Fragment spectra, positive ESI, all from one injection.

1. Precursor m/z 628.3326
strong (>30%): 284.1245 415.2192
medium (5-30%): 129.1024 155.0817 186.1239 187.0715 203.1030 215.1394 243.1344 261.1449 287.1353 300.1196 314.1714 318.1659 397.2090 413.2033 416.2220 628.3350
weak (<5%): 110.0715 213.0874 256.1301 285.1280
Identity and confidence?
C27H46N7O10+; most likely C27H45N7O10 as [M+H]+. No structure assigned. Confidence 0.94. RT = 145 s.
Chance of each structure for C27H45N7O10 [M+H]+: CCC(C)C(NC(=O)C(CCC(=O)O)NC(=O)CNC(=O)C1CCCN1C(=O)C(NC(=O)C(N)CC(N)=O)C(C)C)C(=O)O (in silico) (0.08); CC(C)CC(NC(=O)C(CCC(=O)O)NC(=O)CNC(=O)C1CCCN1C(=O)C(NC(=O)C(N)CC(N)=O)C(C)C)C(=O)O (in silico) (0.03); not listed (0.89)
Annotated peaks: 110.0715 = C5H8N3+; 155.0817 = C7H11N2O2+; 186.1239 = C8H16N3O2+; 187.0715 = C7H11N2O4+; 215.1394 = C10H19N2O3+; 287.1353 = C11H19N4O5+; 413.2033 = C18H29N4O7+; 415.2192 = C18H31N4O7+; 628.3350 = C27H46N7O10+ precursor

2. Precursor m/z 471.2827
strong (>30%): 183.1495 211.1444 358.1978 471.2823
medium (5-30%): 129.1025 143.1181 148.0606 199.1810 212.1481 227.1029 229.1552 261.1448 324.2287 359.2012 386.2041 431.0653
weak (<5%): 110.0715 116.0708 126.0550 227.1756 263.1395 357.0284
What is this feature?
C22H39N4O7+; most likely C22H38N4O7 as [M+H]+. No structure assigned. Class: Polypeptides. Confidence 0.97. RT = 136 s.
Annotated peaks: 116.0708 = C5H10NO2+; 143.1181 = C7H15N2O+; 148.0606 = C5H10NO4+; 183.1495 = C10H19N2O+; 199.1810 = C11H23N2O+; 211.1444 = C11H19N2O2+; 227.1029 = C10H15N2O4+; 227.1756 = C12H23N2O2+; 229.1552 = C11H21N2O3+; 261.1448 = C11H21N2O5+; 263.1395 = C14H19N2O3+; 324.2287 = C17H30N3O3+; 358.1978 = C16H28N3O6+; 471.2823 = C22H39N4O7+ precursor

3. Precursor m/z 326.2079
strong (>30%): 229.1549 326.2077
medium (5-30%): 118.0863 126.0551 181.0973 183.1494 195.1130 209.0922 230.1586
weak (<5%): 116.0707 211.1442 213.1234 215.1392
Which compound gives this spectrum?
C16H28N3O4+; most likely C16H27N3O4 as [M+H]+. No structure assigned. Confidence 1.00. RT = 99 s.
Chance of each structure for C16H27N3O4 [M+H]+: Pro-Pro-Ile, CCC(C)C(NC(=O)C1CCCN1C(=O)C1CCCN1)C(=O)O (0.20); Pro-Pro-Leu, CC(C)CC(NC(=O)C1CCCN1C(=O)C1CCCN1)C(=O)O (0.08); not listed (0.72)
Annotated peaks: 118.0863 = C5H12NO2+; 126.0551 = C6H8NO2+; 181.0973 = C9H13N2O2+; 183.1494 = C10H19N2O+; 195.1130 = C10H15N2O2+; 209.0922 = C10H13N2O3+; 229.1549 = C11H21N2O3+ loss of C5H7NO; 326.2077 = C16H28N3O4+ precursor

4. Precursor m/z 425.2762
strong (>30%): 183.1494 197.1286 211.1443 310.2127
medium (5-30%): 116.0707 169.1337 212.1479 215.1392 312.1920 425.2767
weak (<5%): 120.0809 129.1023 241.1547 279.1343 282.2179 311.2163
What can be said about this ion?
C21H37N4O5+; most likely C21H36N4O5 as [M+H]+. No structure assigned. Confidence 0.99. RT = 159 s.
Chance of each structure for C21H36N4O5 [M+H]+: CC(C)CC(N)C(=O)N1CCCC1C(=O)NC(C(=O)N1CCCC1C(=O)O)C(C)C (in silico) (0.14); CCC(C)C(N)C(=O)N1CCCC1C(=O)NC(C(=O)N1CCCC1C(=O)O)C(C)C (in silico) (0.04); not listed (0.82)
Annotated peaks: 116.0707 = C5H10NO2+; 169.1337 = C9H17N2O+; 183.1494 = C10H19N2O+; 197.1286 = C10H17N2O2+; 211.1443 = C11H19N2O2+; 215.1392 = C10H19N2O3+; 282.2179 = C15H28N3O2+; 310.2127 = C16H28N3O3+; 312.1920 = C15H26N3O4+; 425.2767 = C21H37N4O5+ precursor

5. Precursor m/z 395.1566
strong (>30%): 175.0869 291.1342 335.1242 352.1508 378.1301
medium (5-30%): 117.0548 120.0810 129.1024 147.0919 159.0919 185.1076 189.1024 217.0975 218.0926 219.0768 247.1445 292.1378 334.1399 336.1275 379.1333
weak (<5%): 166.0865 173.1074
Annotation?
C17H23N4O7+; most likely C17H22N4O7 as [M+H]+. No structure assigned. Confidence 0.93. RT = 135 s.
Chance of each structure for C17H22N4O7 [M+H]+: Cc1cc2nc(C(=O)NC(N)=O)c(=O)n(CC(O)C(O)C(O)CO)c2cc1C (in silico) (0.11); not listed (0.89)
Annotated peaks: 117.0548 = C5H9O3+; 120.0810 = C8H10N+; 147.0919 = C9H11N2+; 159.0919 = C10H11N2+; 166.0865 = C9H12NO2+; 173.1074 = C11H13N2+; 175.0869 = C10H11N2O+; 185.1076 = C12H13N2+; 189.1024 = C11H13N2O+; 217.0975 = C12H13N2O2+; 218.0926 = C11H12N3O2+; 219.0768 = C11H11N2O3+; 247.1445 = C14H19N2O2+; 291.1342 = C15H19N2O4+; 334.1399 = C16H20N3O5+ loss of CH3NO2; 335.1242 = C16H19N2O6+ loss of CH4N2O; 352.1508 = C16H22N3O6+ loss of HNCO; 378.1301 = C17H20N3O7+ loss of NH3

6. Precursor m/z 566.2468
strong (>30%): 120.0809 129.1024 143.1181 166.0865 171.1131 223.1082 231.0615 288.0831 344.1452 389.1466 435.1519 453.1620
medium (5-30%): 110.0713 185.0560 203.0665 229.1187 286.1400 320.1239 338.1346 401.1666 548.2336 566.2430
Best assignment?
C25H36N5O10+; most likely C25H35N5O10 as [M+H]+. No structure assigned. Confidence 1.00. RT = 140 s.
Annotated peaks: 110.0713 = C5H8N3+; 120.0809 = C8H10N+; 143.1181 = C7H15N2O+; 166.0865 = C9H12NO2+; 171.1131 = C8H15N2O2+; 185.0560 = C7H9N2O4+; 203.0665 = C7H11N2O5+; 223.1082 = C11H15N2O3+; 229.1187 = C10H17N2O4+; 231.0615 = C8H11N2O6+; 286.1400 = C12H20N3O5+; 288.0831 = C10H14N3O7+; 320.1239 = C15H18N3O5+; 338.1346 = C15H20N3O6+; 344.1452 = C14H22N3O7+; 389.1466 = C18H21N4O6+; 401.1666 = C16H25N4O8+; 435.1519 = C19H23N4O8+; 453.1620 = C19H25N4O9+; 548.2336 = C25H34N5O9+ loss of H2O; 566.2430 = C25H36N5O10+ precursor

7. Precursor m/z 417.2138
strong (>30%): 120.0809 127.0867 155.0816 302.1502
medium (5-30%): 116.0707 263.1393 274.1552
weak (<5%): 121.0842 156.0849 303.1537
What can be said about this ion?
C21H29N4O5+; most likely C21H28N4O5 as [M+H]+. No structure assigned. Confidence 0.98. RT = 156 s.
Chance of each structure for C21H28N4O5 [M+H]+: NCC(=O)N1CCCC1C(=O)NC(Cc1ccccc1)C(=O)N1CCCC1C(=O)O (in silico) (0.21); not listed (0.79)
Annotated peaks: 116.0707 = C5H10NO2+; 120.0809 = C8H10N+; 127.0867 = C6H11N2O+; 155.0816 = C7H11N2O2+; 263.1393 = C14H19N2O3+; 274.1552 = C15H20N3O2+; 302.1502 = C16H20N3O3+

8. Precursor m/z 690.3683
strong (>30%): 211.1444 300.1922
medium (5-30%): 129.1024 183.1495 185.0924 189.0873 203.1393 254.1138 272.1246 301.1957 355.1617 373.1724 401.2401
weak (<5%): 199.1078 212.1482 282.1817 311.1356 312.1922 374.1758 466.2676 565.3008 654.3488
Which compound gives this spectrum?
No annotation. RT = 117 s

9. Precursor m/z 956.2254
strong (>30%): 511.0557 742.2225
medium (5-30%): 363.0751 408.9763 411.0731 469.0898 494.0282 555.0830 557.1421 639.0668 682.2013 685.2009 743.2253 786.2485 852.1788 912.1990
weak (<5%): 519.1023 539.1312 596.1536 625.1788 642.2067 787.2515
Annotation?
Unassigned. RT = 162 s

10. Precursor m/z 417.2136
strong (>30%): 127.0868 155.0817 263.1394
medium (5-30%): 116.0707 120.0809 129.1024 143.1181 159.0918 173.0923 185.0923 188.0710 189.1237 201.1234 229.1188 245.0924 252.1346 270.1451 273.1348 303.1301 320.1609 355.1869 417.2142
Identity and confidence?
C21H29N4O5+; most likely C21H28N4O5 as [M+H]+. No structure assigned. Class: Polypeptides. Confidence 0.98. RT = 144 s.
Chance of each structure for C21H28N4O5 [M+H]+: NCC(=O)N1CCCC1C(=O)NC(Cc1ccccc1)C(=O)N1CCCC1C(=O)O (in silico) (0.10); not listed (0.90)
Annotated peaks: 116.0707 = C5H10NO2+; 120.0809 = C8H10N+; 127.0868 = C6H11N2O+; 143.1181 = C7H15N2O+; 155.0817 = C7H11N2O2+; 159.0918 = C10H11N2+; 173.0923 = C7H13N2O3+; 185.0923 = C8H13N2O3+; 188.0710 = C11H10NO2+; 189.1237 = C8H17N2O3+; 201.1234 = C9H17N2O3+; 229.1188 = C10H17N2O4+; 245.0924 = C13H13N2O3+; 252.1346 = C12H18N3O3+; 263.1394 = C14H19N2O3+; 270.1451 = C12H20N3O4+; 273.1348 = C14H17N4O2+; 320.1609 = C16H22N3O4+ loss of C5H7NO; 417.2142 = C21H29N4O5+ precursor

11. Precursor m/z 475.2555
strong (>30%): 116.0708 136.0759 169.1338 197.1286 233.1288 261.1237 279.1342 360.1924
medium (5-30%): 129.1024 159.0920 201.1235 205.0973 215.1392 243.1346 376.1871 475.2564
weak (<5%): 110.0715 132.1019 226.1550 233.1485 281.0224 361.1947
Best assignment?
C24H35N4O6+; most likely C24H34N4O6 as [M+H]+. No structure assigned. Confidence 0.97. RT = 138 s.
Chance of each structure for C24H34N4O6 [M+H]+: CC(C)C(N)C(=O)N1CCCC1C(=O)NC(Cc1ccc(O)cc1)C(=O)N1CCCC1C(=O)O (in silico) (0.23); not listed (0.77)
Annotated peaks: 110.0715 = C5H8N3+; 116.0708 = C5H10NO2+; 132.1019 = C6H14NO2+; 136.0759 = C8H10NO+; 159.0920 = C10H11N2+; 169.1338 = C9H17N2O+; 197.1286 = C10H17N2O2+; 201.1235 = C9H17N2O3+; 205.0973 = C11H13N2O2+; 215.1392 = C10H19N2O3+; 226.1550 = C11H20N3O2+; 233.1288 = C13H17N2O2+; 233.1485 = C10H21N2O4+; 243.1346 = C11H19N2O4+; 261.1237 = C14H17N2O3+; 279.1342 = C14H19N2O4+; 360.1924 = C19H26N3O4+; 376.1871 = C19H26N3O5+ loss of C5H9NO; 475.2564 = C24H35N4O6+ precursor

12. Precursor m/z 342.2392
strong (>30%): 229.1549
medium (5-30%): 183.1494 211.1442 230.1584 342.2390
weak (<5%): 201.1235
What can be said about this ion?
[M+H]+ of C17H31N3O4: diprotin A, CCC(C)C(N)C(=O)N1CCCC1C(=O)NC(C(=O)O)C(C)CC, or an isomer much like it. Confidence 0.98. RT = 153 s.
Chance of each structure for C17H31N3O4 [M+H]+: diprotin A, CCC(C)C(N)C(=O)N1CCCC1C(=O)NC(C(=O)O)C(C)CC (0.20); Leu-Pro-Ile, CCC(C)C(NC(=O)C1CCCN1C(=O)C(N)CC(C)C)C(=O)O (0.07); Ile-Pro-Leu, CCC(C)C(N)C(=O)N1CCCC1C(=O)NC(CC(C)C)C(=O)O (0.06); Leu-Pro-Leu, CC(C)CC(N)C(=O)N1CCCC1C(=O)NC(CC(C)C)C(=O)O (0.05); not listed (0.62)
Annotated peaks: 183.1494 = C10H19N2O+; 211.1442 = C11H19N2O2+; 229.1549 = C11H21N2O3+; 342.2390 = C17H32N3O4+ precursor

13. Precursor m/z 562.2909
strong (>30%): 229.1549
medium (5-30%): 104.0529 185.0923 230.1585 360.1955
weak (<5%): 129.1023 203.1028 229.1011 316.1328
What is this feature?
C24H44N5O8S+; most likely C24H43N5O8S as [M+H]+. No structure assigned. Confidence 0.91. RT = 163 s.
Annotated peaks: 104.0529 = C4H10NS+; 185.0923 = C8H13N2O3+; 203.1028 = C8H15N2O4+; 229.1549 = C11H21N2O3+; 360.1955 = C16H30N3O4S+

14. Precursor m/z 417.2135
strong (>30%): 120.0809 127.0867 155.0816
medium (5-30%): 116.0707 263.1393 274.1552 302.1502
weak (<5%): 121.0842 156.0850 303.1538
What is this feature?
C21H29N4O5+; most likely C21H28N4O5 as [M+H]+. No structure assigned. Class: Polypeptides. Confidence 0.98. RT = 162 s.
Chance of each structure for C21H28N4O5 [M+H]+: NCC(=O)N1CCCC1C(=O)NC(Cc1ccccc1)C(=O)N1CCCC1C(=O)O (in silico) (0.21); not listed (0.79)
Annotated peaks: 116.0707 = C5H10NO2+; 120.0809 = C8H10N+; 127.0867 = C6H11N2O+; 155.0816 = C7H11N2O2+; 263.1393 = C14H19N2O3+; 274.1552 = C15H20N3O2+; 302.1502 = C16H20N3O3+

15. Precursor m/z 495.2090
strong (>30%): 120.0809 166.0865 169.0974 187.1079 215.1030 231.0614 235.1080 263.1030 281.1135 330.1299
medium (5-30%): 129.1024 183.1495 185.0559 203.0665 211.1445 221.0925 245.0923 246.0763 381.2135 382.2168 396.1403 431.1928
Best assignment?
C22H31N4O9+; most likely C22H30N4O9 as [M+H]+. No structure assigned. Confidence 0.99. RT = 119 s.
Chance of each structure for C22H30N4O9 [M+H]+: CC(C)C(N)C(=O)NC(CC(=O)O)C(=O)NC(CC(=O)O)C(=O)NC(Cc1ccccc1)C(=O)O (in silico) (0.16); not listed (0.84)
Annotated peaks: 120.0809 = C8H10N+; 166.0865 = C9H12NO2+; 169.0974 = C8H13N2O2+; 183.1495 = C10H19N2O+; 185.0559 = C7H9N2O4+; 187.1079 = C8H15N2O3+; 203.0665 = C7H11N2O5+; 211.1445 = C11H19N2O2+; 215.1030 = C9H15N2O4+; 221.0925 = C11H13N2O3+; 231.0614 = C8H11N2O6+; 235.1080 = C12H15N2O3+; 245.0923 = C13H13N2O3+; 246.0763 = C13H12NO4+; 263.1030 = C13H15N2O4+; 281.1135 = C13H17N2O5+; 330.1299 = C13H20N3O7+; 381.2135 = C18H29N4O5+; 396.1403 = C17H22N3O8+ loss of C5H9NO; 431.1928 = C21H27N4O6+ loss of CH2O2 + H2O

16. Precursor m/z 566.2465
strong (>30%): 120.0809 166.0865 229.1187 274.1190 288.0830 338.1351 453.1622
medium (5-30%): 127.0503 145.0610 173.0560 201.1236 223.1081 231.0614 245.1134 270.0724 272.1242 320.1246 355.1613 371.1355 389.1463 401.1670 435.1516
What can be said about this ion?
C25H36N5O10+; most likely C25H35N5O10 as [M+H]+. No structure assigned. Class: Polypeptides. Confidence 0.99. RT = 134 s.
Annotated peaks: 120.0809 = C8H10N+; 127.0503 = C5H7N2O2+; 145.0610 = C5H9N2O3+; 166.0865 = C9H12NO2+; 173.0560 = C6H9N2O4+; 201.1236 = C9H17N2O3+; 223.1081 = C11H15N2O3+; 229.1187 = C10H17N2O4+; 231.0614 = C8H11N2O6+; 245.1134 = C10H17N2O5+; 270.0724 = C10H12N3O6+; 272.1242 = C11H18N3O5+; 274.1190 = C14H16N3O3+; 288.0830 = C10H14N3O7+; 320.1246 = C15H18N3O5+; 338.1351 = C15H20N3O6+; 401.1670 = C16H25N4O8+; 435.1516 = C19H23N4O8+; 453.1622 = C19H25N4O9+

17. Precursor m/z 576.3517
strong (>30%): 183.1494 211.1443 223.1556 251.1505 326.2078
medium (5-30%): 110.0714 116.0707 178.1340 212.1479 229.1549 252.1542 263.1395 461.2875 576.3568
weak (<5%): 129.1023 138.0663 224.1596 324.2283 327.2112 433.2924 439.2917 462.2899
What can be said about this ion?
C28H46N7O6+; most likely C28H45N7O6 as [M+H]+. No structure assigned. Class: Polypeptides. Confidence 1.00. RT = 164 s.
Chance of each structure for C28H45N7O6 [M+H]+: CC(C)CC(NC(=O)C1CCCN1C(=O)C(CC(C)C)NC(=O)C(N)Cc1cnc[nH]1)C(=O)N1CCCC1C(=O)O (0.13); CCC(C)C(NC(=O)C1CCCN1C(=O)C(NC(=O)C(N)Cc1cnc[nH]1)C(C)CC)C(=O)N1CCCC1C(=O)O (in silico) (0.04); CCC(C)C(NC(=O)C(N)Cc1cnc[nH]1)C(=O)N1CCCC1C(=O)NC(CC(C)C)C(=O)N1CCCC1C(=O)O (in silico) (0.03); not listed (0.80)
Annotated peaks: 110.0714 = C5H8N3+; 116.0707 = C5H10NO2+; 178.1340 = C10H16N3+; 183.1494 = C10H19N2O+; 211.1443 = C11H19N2O2+; 223.1556 = C11H19N4O+; 229.1549 = C11H21N2O3+; 251.1505 = C12H19N4O2+; 263.1395 = C14H19N2O3+; 439.2917 = C22H39N4O5+; 576.3568 = C28H46N7O6+ precursor

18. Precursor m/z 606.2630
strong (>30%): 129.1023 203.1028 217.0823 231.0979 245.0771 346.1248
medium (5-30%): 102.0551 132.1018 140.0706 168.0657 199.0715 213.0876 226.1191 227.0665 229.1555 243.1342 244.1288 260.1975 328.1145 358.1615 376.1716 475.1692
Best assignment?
C24H40N5O13+; most likely C24H39N5O13 as [M+H]+. No structure assigned. Confidence 0.96. RT = 104 s.
Chance of each structure for C24H39N5O13 [M+H]+: CCC(C)C(NC(=O)C(CCC(=O)O)NC(=O)C(CC(=O)O)NC(=O)C(CCC(=O)O)NC(=O)C(N)C(C)O)C(=O)O (in silico) (0.06); CC(C)CC(NC(=O)C(CCC(=O)O)NC(=O)C(CC(=O)O)NC(=O)C(CCC(=O)O)NC(=O)C(N)C(C)O)C(=O)O (in silico) (0.04); not listed (0.90)
Annotated peaks: 102.0551 = C4H8NO2+; 132.1018 = C6H14NO2+; 140.0706 = C7H10NO2+; 168.0657 = C8H10NO3+; 199.0715 = C8H11N2O4+; 203.1028 = C8H15N2O4+; 213.0876 = C9H13N2O4+; 217.0823 = C8H13N2O5+; 226.1191 = C10H16N3O3+; 227.0665 = C9H11N2O5+; 229.1555 = C11H21N2O3+; 231.0979 = C9H15N2O5+; 243.1342 = C11H19N2O4+; 244.1288 = C10H18N3O4+; 245.0771 = C9H13N2O6+; 260.1975 = C12H26N3O3+; 328.1145 = C13H18N3O7+; 346.1248 = C13H20N3O8+; 358.1615 = C15H24N3O7+; 376.1716 = C15H26N3O8+

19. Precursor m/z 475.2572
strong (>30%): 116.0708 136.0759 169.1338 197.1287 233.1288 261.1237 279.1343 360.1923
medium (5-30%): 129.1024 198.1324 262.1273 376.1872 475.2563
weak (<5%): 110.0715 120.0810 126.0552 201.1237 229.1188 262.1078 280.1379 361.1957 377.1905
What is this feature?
C24H35N4O6+; most likely C24H34N4O6 as [M+H]+. No structure assigned. Confidence 0.98. RT = 133 s.
Chance of each structure for C24H34N4O6 [M+H]+: CC(C)C(N)C(=O)N1CCCC1C(=O)NC(Cc1ccc(O)cc1)C(=O)N1CCCC1C(=O)O (in silico) (0.23); not listed (0.77)
Annotated peaks: 116.0708 = C5H10NO2+; 136.0759 = C8H10NO+; 169.1338 = C9H17N2O+; 197.1287 = C10H17N2O2+; 201.1237 = C9H17N2O3+; 229.1188 = C10H17N2O4+; 233.1288 = C13H17N2O2+; 261.1237 = C14H17N2O3+; 262.1078 = C14H16NO4+; 279.1343 = C14H19N2O4+; 360.1923 = C19H26N3O4+; 376.1872 = C19H26N3O5+ loss of C5H9NO; 475.2563 = C24H35N4O6+ precursor

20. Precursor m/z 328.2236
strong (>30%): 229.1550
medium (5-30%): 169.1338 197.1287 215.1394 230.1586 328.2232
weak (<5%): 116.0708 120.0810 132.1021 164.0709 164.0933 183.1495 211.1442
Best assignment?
C16H30N3O4+; most likely C16H29N3O4 as [M+H]+. No structure assigned. Confidence 0.99. RT = 121 s.
Chance of each structure for C16H29N3O4 [M+H]+: Diprotin B, CC(C)CC(NC(=O)C1CCCN1C(=O)C(N)C(C)C)C(=O)O (0.50); CCC(C)C(NC(=O)C1CCCN1C(=O)C(N)C(C)C)C(=O)O (0.31); not listed (0.19)
Annotated peaks: 169.1338 = C9H17N2O+; 183.1495 = C10H19N2O+; 197.1287 = C10H17N2O2+; 215.1394 = C10H19N2O3+; 229.1550 = C11H21N2O3+ loss of C5H9NO; 328.2232 = C16H30N3O4+ precursor

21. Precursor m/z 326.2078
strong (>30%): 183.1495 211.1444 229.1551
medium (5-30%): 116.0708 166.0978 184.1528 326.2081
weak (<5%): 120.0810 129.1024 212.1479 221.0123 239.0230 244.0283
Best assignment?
C16H28N3O4+; most likely C16H27N3O4 as [M+H]+. No structure assigned. Confidence 0.98. RT = 110 s.
Chance of each structure for C16H27N3O4 [M+H]+: Pro-Ile-Pro, CCC(C)C(NC(=O)C1CCCN1)C(=O)N1CCCC1C(=O)O (0.47); Pro-Leu-Pro, CC(C)CC(NC(=O)C1CCCN1)C(=O)N1CCCC1C(=O)O (0.14); not listed (0.39)
Annotated peaks: 116.0708 = C5H10NO2+; 166.0978 = C8H12N3O+; 183.1495 = C10H19N2O+; 211.1444 = C11H19N2O2+; 229.1551 = C11H21N2O3+ loss of C5H7NO; 326.2081 = C16H28N3O4+ precursor

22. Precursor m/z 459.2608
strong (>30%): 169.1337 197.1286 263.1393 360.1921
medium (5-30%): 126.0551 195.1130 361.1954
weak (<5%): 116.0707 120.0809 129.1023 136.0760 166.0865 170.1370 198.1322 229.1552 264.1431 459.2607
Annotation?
C24H35N4O5+; most likely C24H34N4O5 as [M+H]+. No structure assigned. Class: Polypeptides. Confidence 0.99. RT = 166 s.
Chance of each structure for C24H34N4O5 [M+H]+: CC(C)C(N)C(=O)N1CCCC1C(=O)N1CCCC1C(=O)NC(Cc1ccccc1)C(=O)O (in silico) (0.23); not listed (0.77)
Annotated peaks: 120.0809 = C8H10N+; 126.0551 = C6H8NO2+; 169.1337 = C9H17N2O+; 195.1130 = C10H15N2O2+; 197.1286 = C10H17N2O2+; 263.1393 = C14H19N2O3+; 360.1921 = C19H26N3O4+ loss of C5H9NO; 459.2607 = C24H35N4O5+ precursor

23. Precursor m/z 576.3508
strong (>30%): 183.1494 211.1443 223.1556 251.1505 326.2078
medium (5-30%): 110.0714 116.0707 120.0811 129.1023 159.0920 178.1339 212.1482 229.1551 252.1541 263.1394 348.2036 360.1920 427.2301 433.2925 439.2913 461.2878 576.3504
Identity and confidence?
C28H46N7O6+; most likely C28H45N7O6 as [M+H]+. No structure assigned. Confidence 0.97. RT = 158 s.
Chance of each structure for C28H45N7O6 [M+H]+: CC(C)CC(NC(=O)C1CCCN1C(=O)C(CC(C)C)NC(=O)C(N)Cc1cnc[nH]1)C(=O)N1CCCC1C(=O)O (0.13); CCC(C)C(NC(=O)C1CCCN1C(=O)C(NC(=O)C(N)Cc1cnc[nH]1)C(C)CC)C(=O)N1CCCC1C(=O)O (in silico) (0.04); CCC(C)C(NC(=O)C(N)Cc1cnc[nH]1)C(=O)N1CCCC1C(=O)NC(CC(C)C)C(=O)N1CCCC1C(=O)O (in silico) (0.03); not listed (0.80)
Annotated peaks: 110.0714 = C5H8N3+; 116.0707 = C5H10NO2+; 120.0811 = C8H10N+; 159.0920 = C10H11N2+; 178.1339 = C10H16N3+; 183.1494 = C10H19N2O+; 211.1443 = C11H19N2O2+; 223.1556 = C11H19N4O+; 229.1551 = C11H21N2O3+; 251.1505 = C12H19N4O2+; 263.1394 = C14H19N2O3+; 348.2036 = C17H26N5O3+; 360.1920 = C19H26N3O4+; 427.2301 = C18H31N6O6+; 439.2913 = C22H39N4O5+; 576.3504 = C28H46N7O6+ precursor

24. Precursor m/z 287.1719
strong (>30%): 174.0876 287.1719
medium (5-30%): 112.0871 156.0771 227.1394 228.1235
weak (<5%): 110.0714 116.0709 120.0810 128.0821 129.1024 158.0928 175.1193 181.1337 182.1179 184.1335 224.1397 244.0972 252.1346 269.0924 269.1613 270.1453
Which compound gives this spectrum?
C12H23N4O4+; most likely C12H22N4O4 as [M+H]+. No structure assigned. Class: Carboxylic acids and derivatives. Confidence 0.96. RT = 132 s.
Annotated peaks: 110.0714 = C5H8N3+; 112.0871 = C5H10N3+; 116.0709 = C5H10NO2+; 120.0810 = C8H10N+; 128.0821 = C5H10N3O+; 156.0771 = C6H10N3O2+; 158.0928 = C6H12N3O2+; 174.0876 = C6H12N3O3+; 175.1193 = C6H15N4O2+; 181.1337 = C10H17N2O+; 182.1179 = C10H16NO2+; 184.1335 = C10H18NO2+; 224.1397 = C11H18N3O2+ loss of CH5NO2; 227.1394 = C11H19N2O3+ loss of CH4N2O; 228.1235 = C11H18NO4+ loss of CH5N3; 252.1346 = C12H18N3O3+ loss of H2O + NH3; 269.1613 = C12H21N4O3+ loss of H2O; 270.1453 = C12H20N3O4+ loss of NH3; 287.1719 = C12H23N4O4+ precursor

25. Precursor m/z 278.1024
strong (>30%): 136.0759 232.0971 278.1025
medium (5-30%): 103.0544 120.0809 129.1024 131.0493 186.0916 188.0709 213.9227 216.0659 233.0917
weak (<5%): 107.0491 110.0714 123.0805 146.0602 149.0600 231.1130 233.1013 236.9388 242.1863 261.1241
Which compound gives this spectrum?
C14H16NO5+; most likely C14H15NO5 as [M+H]+. No structure assigned. Confidence 0.85. RT = 92 s.
Annotated peaks: 103.0544 = C8H7+; 120.0809 = C8H10N+; 131.0493 = C9H7O+; 136.0759 = C8H10NO+; 149.0600 = C9H9O2+; 186.0916 = C12H12NO+ loss of C2H4O4; 188.0709 = C11H10NO2+ loss of C3H6O3; 216.0659 = C12H10NO3+ loss of C2H6O2; 232.0971 = C13H14NO3+ loss of CH2O2; 278.1025 = C14H16NO5+ precursor

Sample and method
Species: Streptomyces sp.
Acquired on: Q Exactive
Sample: extract: methanol; time: 14 days; medium: ISP-2 agar; material: culture extract; method: C18 reversed phase, positive mode DDA, Q Exactive
Dataset: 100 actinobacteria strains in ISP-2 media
